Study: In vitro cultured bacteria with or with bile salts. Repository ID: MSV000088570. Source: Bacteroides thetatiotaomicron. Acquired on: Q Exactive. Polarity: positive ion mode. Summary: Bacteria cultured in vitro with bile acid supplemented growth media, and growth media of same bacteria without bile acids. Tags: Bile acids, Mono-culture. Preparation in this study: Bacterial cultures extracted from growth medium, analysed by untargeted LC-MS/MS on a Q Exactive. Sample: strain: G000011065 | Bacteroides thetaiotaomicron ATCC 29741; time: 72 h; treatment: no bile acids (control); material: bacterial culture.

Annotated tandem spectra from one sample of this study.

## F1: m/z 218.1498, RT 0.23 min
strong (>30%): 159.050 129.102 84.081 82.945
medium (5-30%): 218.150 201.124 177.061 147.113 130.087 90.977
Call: The ion is C9H20N3O3+. Likely class: Carboxylic acids and derivatives. (p = 0.99).
Fragment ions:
- 84.081 C5H10N+
- 129.102 C6H13N2O+ (loss of C3H7NO2)
- 130.087 C6H12NO2+ (loss of C3H8N2O)
- 147.113 C6H15N2O2+ (loss of C3H5NO)
- 201.124 C9H17N2O3+ (loss of NH3)
- 218.150 C9H20N3O3+ precursor

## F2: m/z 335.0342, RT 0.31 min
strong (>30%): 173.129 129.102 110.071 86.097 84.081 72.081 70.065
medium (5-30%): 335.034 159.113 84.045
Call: Likely formula C9H16N2O6S2 ([M+Na]+, ion C9H16N2NaO6S2+). Likely class: Carboxylic acids and derivatives. This ion alone may not settle the call. (p = 0.91).
Fragment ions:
- 70.065 C4H8N+
- 72.081 C4H10N+
- 84.045 C4H6NO+
- 84.081 C5H10N+
- 86.097 C5H12N+
- 129.102 C6H13N2O+
- 159.113 C7H15N2O2+
- 335.034 C9H16N2NaO6S2+ precursor

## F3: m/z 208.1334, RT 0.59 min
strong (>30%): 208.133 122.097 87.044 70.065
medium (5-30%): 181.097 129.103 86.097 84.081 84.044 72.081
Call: The ion is C12H18NO2+. (p = 0.99).
Fragment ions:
- 70.065 C4H8N+
- 72.081 C4H10N+
- 84.044 C4H6NO+
- 84.081 C5H10N+
- 86.097 C5H12N+
- 87.044 C4H7O2+
- 122.097 C8H12N+ (loss of C4H6O2)
- 208.133 C12H18NO2+ precursor

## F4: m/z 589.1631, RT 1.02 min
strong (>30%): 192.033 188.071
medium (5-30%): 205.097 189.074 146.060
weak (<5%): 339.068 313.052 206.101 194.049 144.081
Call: No annotation.

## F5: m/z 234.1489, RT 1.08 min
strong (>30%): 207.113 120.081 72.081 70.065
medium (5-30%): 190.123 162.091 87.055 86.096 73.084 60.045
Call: The ion is C14H20NO2+. (p = 0.92).
Fragment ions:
- 60.045 C2H6NO+
- 70.065 C4H8N+
- 72.081 C4H10N+
- 86.096 C5H12N+
- 120.081 C8H10N+
- 162.091 C10H12NO+ (loss of C4H8O)
- 190.123 C12H16NO+ (loss of C2H4O)
